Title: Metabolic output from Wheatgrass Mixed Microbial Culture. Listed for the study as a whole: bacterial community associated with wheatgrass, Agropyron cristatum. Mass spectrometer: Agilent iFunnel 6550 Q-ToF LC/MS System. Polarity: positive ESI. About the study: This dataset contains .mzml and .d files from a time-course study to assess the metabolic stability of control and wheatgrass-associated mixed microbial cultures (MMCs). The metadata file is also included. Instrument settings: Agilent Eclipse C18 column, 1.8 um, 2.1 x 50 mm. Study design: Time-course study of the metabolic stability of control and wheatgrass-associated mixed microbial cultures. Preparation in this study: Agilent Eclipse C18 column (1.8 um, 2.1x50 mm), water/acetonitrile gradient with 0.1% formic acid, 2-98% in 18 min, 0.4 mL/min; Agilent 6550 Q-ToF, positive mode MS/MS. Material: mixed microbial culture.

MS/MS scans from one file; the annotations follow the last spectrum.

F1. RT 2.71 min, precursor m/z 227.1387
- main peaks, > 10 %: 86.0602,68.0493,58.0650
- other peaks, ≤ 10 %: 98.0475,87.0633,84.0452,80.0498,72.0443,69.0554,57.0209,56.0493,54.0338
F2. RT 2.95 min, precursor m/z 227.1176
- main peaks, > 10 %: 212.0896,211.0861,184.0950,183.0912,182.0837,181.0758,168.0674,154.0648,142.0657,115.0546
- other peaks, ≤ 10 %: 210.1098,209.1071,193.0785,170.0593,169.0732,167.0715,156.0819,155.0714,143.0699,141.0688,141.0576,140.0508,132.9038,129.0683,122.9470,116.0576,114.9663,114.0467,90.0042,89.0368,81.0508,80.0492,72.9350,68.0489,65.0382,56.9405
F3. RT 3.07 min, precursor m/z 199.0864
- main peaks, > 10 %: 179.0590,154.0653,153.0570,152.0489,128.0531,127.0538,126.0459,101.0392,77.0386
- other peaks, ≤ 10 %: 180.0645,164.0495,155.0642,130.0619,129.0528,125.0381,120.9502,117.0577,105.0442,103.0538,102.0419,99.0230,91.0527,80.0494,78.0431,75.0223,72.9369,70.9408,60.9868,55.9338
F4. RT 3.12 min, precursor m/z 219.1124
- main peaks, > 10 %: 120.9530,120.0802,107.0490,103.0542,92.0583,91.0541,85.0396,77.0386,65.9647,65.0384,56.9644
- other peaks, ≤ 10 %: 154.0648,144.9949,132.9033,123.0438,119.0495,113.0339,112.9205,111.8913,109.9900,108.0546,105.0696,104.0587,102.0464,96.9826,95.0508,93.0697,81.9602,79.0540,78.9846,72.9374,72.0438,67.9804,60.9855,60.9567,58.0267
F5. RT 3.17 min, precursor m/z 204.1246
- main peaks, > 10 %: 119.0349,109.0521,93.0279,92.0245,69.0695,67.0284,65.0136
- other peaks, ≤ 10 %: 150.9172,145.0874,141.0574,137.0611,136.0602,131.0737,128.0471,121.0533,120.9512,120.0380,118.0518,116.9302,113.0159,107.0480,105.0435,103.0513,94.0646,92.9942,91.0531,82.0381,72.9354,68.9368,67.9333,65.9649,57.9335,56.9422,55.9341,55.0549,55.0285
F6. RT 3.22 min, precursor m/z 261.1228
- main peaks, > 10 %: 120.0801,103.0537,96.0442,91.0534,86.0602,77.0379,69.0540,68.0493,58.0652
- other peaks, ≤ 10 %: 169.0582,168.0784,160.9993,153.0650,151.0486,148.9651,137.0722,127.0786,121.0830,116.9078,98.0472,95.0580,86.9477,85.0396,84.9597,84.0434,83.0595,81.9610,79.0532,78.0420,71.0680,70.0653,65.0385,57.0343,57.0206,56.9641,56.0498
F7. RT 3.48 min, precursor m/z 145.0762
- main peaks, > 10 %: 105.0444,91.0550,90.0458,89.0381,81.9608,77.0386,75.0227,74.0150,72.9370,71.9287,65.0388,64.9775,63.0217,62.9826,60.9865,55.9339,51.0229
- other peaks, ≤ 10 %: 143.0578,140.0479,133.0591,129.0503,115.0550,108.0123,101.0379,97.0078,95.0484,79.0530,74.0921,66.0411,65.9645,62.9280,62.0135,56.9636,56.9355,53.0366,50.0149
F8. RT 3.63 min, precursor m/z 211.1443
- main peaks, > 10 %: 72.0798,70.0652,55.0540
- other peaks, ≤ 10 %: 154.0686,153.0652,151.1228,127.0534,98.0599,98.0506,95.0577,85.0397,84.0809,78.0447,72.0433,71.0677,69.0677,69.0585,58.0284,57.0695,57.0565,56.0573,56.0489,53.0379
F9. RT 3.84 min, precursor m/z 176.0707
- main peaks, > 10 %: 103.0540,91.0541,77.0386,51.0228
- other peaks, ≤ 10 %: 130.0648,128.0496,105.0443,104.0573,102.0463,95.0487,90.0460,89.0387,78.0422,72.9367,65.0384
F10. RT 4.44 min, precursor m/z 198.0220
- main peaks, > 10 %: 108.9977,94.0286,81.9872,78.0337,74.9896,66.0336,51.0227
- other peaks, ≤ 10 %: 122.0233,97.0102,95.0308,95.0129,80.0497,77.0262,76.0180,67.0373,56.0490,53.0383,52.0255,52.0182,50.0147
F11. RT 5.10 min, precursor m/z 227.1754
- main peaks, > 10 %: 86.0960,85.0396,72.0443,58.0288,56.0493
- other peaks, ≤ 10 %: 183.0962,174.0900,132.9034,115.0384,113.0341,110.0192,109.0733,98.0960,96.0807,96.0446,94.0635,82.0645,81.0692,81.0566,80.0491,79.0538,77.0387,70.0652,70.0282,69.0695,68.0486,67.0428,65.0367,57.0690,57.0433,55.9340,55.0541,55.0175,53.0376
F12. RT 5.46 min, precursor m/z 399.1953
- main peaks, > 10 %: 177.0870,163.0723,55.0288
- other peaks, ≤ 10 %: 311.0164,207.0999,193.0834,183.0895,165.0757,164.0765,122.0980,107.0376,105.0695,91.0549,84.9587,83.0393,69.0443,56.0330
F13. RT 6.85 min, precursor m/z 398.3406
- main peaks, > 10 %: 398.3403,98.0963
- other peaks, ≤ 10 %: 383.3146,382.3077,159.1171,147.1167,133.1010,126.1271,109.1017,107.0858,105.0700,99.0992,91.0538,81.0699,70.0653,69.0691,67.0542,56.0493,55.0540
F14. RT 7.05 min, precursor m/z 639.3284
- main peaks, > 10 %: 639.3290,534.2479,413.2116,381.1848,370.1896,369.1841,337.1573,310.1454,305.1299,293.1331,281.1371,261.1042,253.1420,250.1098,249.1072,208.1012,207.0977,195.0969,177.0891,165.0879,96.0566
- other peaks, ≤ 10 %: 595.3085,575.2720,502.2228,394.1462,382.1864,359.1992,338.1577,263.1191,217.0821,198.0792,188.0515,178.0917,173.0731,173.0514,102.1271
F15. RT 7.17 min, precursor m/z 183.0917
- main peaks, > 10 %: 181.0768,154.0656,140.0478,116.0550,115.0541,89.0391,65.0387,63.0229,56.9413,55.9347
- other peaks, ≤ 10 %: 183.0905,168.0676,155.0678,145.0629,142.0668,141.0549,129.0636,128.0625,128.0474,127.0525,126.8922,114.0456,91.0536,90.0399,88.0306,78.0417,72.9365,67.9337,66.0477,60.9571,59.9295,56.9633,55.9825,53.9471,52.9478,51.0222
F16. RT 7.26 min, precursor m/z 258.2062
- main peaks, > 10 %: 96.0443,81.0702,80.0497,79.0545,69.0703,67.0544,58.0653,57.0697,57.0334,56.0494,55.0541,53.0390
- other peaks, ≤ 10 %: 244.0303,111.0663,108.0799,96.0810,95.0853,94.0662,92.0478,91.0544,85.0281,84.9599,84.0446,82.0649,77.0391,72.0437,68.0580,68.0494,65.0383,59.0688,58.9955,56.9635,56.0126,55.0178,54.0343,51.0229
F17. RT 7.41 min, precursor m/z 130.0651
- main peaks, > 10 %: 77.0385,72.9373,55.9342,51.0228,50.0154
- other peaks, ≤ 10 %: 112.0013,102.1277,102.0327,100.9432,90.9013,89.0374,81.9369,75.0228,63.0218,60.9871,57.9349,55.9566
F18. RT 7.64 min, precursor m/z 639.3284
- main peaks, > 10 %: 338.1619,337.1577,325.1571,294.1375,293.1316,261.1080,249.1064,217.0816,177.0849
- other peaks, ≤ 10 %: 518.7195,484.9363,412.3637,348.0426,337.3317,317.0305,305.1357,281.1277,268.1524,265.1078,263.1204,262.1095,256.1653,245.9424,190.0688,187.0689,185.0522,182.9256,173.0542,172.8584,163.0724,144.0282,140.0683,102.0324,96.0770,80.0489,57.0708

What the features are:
F1 (227.1387): C11H18N2O3, [M+H]+: cyclo(L-Leu-L-4-Hyp) or an isomer (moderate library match). CC(C)CC1NC(=O)C2CC(O)CN2C1=O. Class: Organic acids and derivatives / Carboxylic acids and derivatives.
Peak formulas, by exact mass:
- m/z 56.0493 C3H6N+
- m/z 58.0650 C3H8N+
- m/z 68.0493 C4H6N+
- m/z 72.0443 C3H6NO+
- m/z 80.0498 C5H6N+
- m/z 86.0602 C4H8NO+
F2 (227.1176): Composition C14H15N2O+; not identified further.
Peak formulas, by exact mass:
- m/z 80.0492 C5H6N+
- m/z 115.0546 C9H7+
- m/z 141.0688 C11H9+
- m/z 142.0657 C10H8N+
- m/z 154.0648 C11H8N+
- m/z 168.0674 C11H8N2+•
- m/z 181.0758 C12H9N2+
- m/z 182.0837 C12H10N2+•
- m/z 183.0912 C12H11N2+
- m/z 209.1071 C14H13N2+
- m/z 211.0861 C13H11N2O+
F3 (199.0864): Ion C12H11N2O+, likely [M+H]+ of C12H10N2O; structure open.
Peak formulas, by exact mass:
- m/z 77.0386 C6H5+
- m/z 80.0494 C5H6N+
- m/z 101.0392 C8H5+
- m/z 103.0538 C8H7+
- m/z 105.0442 C6H5N2+
- m/z 126.0459 C10H6+•
- m/z 127.0538 C10H7+
- m/z 152.0489 C11H6N+
- m/z 153.0570 C11H7N+•
- m/z 154.0653 C11H8N+
F4 (219.1124): Ion C12H15N2O2+, likely [M+H]+ of C12H14N2O2; structure open.
Peak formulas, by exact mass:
- m/z 65.0384 C5H5+
- m/z 72.0438 C3H6NO+
- m/z 77.0386 C6H5+
- m/z 79.0540 C6H7+
- m/z 85.0396 C3H5N2O+
- m/z 91.0541 C7H7+
- m/z 93.0697 C7H9+
- m/z 103.0542 C8H7+
- m/z 105.0696 C8H9+
- m/z 107.0490 C7H7O+
- m/z 113.0339 C4H5N2O2+
- m/z 119.0495 C8H7O+
- m/z 120.0802 C8H10N+
- m/z 123.0438 C7H7O2+
- m/z 154.0648 C11H8N+
F5 (204.1246): Ion C10H14N5+, likely [M+H]+ of C10H13N5; structure open. Likely class: Imidazopyrimidines.
Peak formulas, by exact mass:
- m/z 55.0285 C2H3N2+
- m/z 65.0136 C3HN2+
- m/z 67.0284 C3H3N2+
- m/z 69.0695 C5H9+
- m/z 92.0245 C4H2N3+
- m/z 119.0349 C5H3N4+
Possible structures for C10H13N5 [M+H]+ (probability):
- Triacanthine, CC(C)=CCn1cnc(N)c2ncnc1-2, p=10%
- CC(C)=CCn1cnc2ncnc-2c1N, p=3%
- none of these, p=87%
F6 (261.1228): Ion C14H17N2O3+, likely [M+H]+ of C14H16N2O3; structure open. Likely class: Carboxylic acids and derivatives.
Peak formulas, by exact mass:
- m/z 56.0498 C3H6N+
- m/z 58.0652 C3H8N+
- m/z 68.0493 C4H6N+
- m/z 70.0653 C4H8N+
- m/z 77.0379 C6H5+
- m/z 84.0434 C4H6NO+
- m/z 85.0396 C3H5N2O+
- m/z 86.0602 C4H8NO+
- m/z 91.0534 C7H7+
- m/z 96.0442 C5H6NO+
- m/z 103.0537 C8H7+
- m/z 120.0801 C8H10N+
- m/z 153.0650 C7H9N2O2+
Possible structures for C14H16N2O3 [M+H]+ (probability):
- cyclo(Phe-4-Hyp), O=C1C(Cc2ccccc2)N=C(O)C2CC(O)CN12, p=43%
- cyclo(-L-Phe-D-6-Hyp), O=C1C(Cc2ccccc2)N=C(O)C2(O)CCCN12, p=21%
- O=C1NC(Cc2ccccc2)C(=O)N2CCC(O)C12, p=7%
- 3S-hydroxylcyclo(S-Pro-S-Phe), O=C1NC(Cc2ccccc2)C(=O)N2C(O)CCC12, p=6%
- none of these, p=23%
F7 (145.0762): Ion C9H9N2+, likely [M+H]+ of C9H8N2; structure open.
Peak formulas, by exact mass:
- m/z 51.0229 C4H3+
- m/z 65.0388 C5H5+
- m/z 77.0386 C6H5+
- m/z 89.0381 C7H5+
- m/z 90.0458 C7H6+•
- m/z 91.0550 C7H7+
- m/z 101.0379 C8H5+
- m/z 105.0444 C6H5N2+
F8 (211.1443): Composition C11H19N2O2+; not identified further. Likely class: Carboxylic acids and derivatives.
Peak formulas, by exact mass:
- m/z 53.0379 C4H5+
- m/z 55.0540 C4H7+
- m/z 70.0652 C4H8N+
- m/z 72.0798 C4H10N+
- m/z 85.0397 C3H5N2O+
F9 (176.0707): Composition C10H10NO2+; not identified further. Likely class: Indoles and derivatives.
Peak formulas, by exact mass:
- m/z 51.0228 C4H3+
- m/z 65.0384 C5H5+
- m/z 77.0386 C6H5+
- m/z 91.0541 C7H7+
- m/z 95.0487 C6H7O+
- m/z 103.0540 C8H7+
- m/z 130.0648 C9H8N+
F10 (198.0220): Composition C8H8NO3S+; not identified further. Likely class: Pyridines and derivatives.
Peak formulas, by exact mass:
- m/z 51.0227 C4H3+
- m/z 52.0182 C3H2N+
- m/z 66.0336 C4H4N+
- m/z 74.9896 C2H3OS+
- m/z 78.0337 C5H4N+
- m/z 81.9872 C4H2S+•
- m/z 94.0286 C5H4NO+
- m/z 97.0102 C5H5S+
- m/z 108.9977 C5H3NS+•
F11 (227.1754): Ion C12H23N2O2+, likely [M+H]+ of C12H22N2O2; structure open. Likely class: Carboxylic acids and derivatives.
Peak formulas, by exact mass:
- m/z 55.0175 C3H3O+
- m/z 55.0541 C4H7+
- m/z 56.0493 C3H6N+
- m/z 57.0690 C4H9+
- m/z 58.0288 C2H4NO+
- m/z 68.0486 C4H6N+
- m/z 69.0695 C5H9+
- m/z 70.0652 C4H8N+
- m/z 72.0443 C3H6NO+
- m/z 79.0538 C6H7+
- m/z 80.0491 C5H6N+
- m/z 85.0396 C3H5N2O+
- m/z 86.0960 C5H12N+
- m/z 96.0807 C6H10N+
- m/z 113.0341 C4H5N2O2+
F12 (399.1953): No annotation.
F13 (398.3406): C27H43NO, seen as [M+H]+. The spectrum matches Solanidine, CC1CCC2C(C)C3C(CC4C5CC=C6CC(O)CCC6(C)C5CCC43C)N2C1 (MSI level 2). Belongs to Lipids and lipid-like molecules / Steroids and steroid derivatives.
Peak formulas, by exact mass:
- m/z 55.0540 C4H7+
- m/z 56.0493 C3H6N+
- m/z 67.0542 C5H7+
- m/z 69.0691 C5H9+
- m/z 70.0653 C4H8N+ pyrrolinium (proline/pyrrolidine immonium)
- m/z 81.0699 C6H9+
- m/z 91.0538 C7H7+
- m/z 98.0963 C6H12N+
- m/z 105.0700 C8H9+
- m/z 107.0858 C8H11+
- m/z 109.1017 C8H13+
- m/z 126.1271 C8H16N+
- m/z 133.1010 C10H13+
- m/z 147.1167 C11H15+
- m/z 159.1171 C12H15+
- m/z 398.3403 C27H44NO+ precursor
F14 (639.3284): Unknown.
F15 (183.0917): Ion C12H11N2+, likely [M+H]+ of C12H10N2; structure open.
Peak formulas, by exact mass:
- m/z 51.0222 C4H3+
- m/z 63.0229 C5H3+
- m/z 65.0387 C5H5+
- m/z 89.0391 C7H5+
- m/z 91.0536 C7H7+
- m/z 115.0541 C9H7+
- m/z 154.0656 C11H8N+
- m/z 183.0905 C12H11N2+ precursor
Possible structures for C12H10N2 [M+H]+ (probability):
- Harman, Cc1nccc2c1[nH]c1ccccc12, p=49%
- none of these, p=51%
F16 (258.2062): Ion C14H28NO3+, likely [M+H]+ of C14H27NO3; structure open.
Peak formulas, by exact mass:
- m/z 53.0390 C4H5+
- m/z 54.0343 C3H4N+
- m/z 55.0178 C3H3O+
- m/z 55.0541 C4H7+
- m/z 56.0126 C2H2NO+
- m/z 56.0494 C3H6N+
- m/z 57.0334 C3H5O+
- m/z 57.0697 C4H9+
- m/z 58.0653 C3H8N+
- m/z 65.0383 C5H5+
- m/z 67.0544 C5H7+
- m/z 68.0494 C4H6N+
- m/z 69.0703 C5H9+
- m/z 72.0437 C3H6NO+
- m/z 77.0391 C6H5+
- m/z 79.0545 C6H7+
- m/z 80.0497 C5H6N+
- m/z 81.0702 C6H9+
- m/z 82.0649 C5H8N+
- m/z 84.0446 C4H6NO+
- m/z 85.0281 C4H5O2+
- m/z 91.0544 C7H7+
- m/z 95.0853 C7H11+
- m/z 96.0443 C5H6NO+
- m/z 96.0810 C6H10N+
F17 (130.0651): Composition C9H8N+; not identified further.
Peak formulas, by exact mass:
- m/z 50.0154 C4H2+•
- m/z 51.0228 C4H3+
- m/z 77.0385 C6H5+
F18 (639.3284): No annotation.
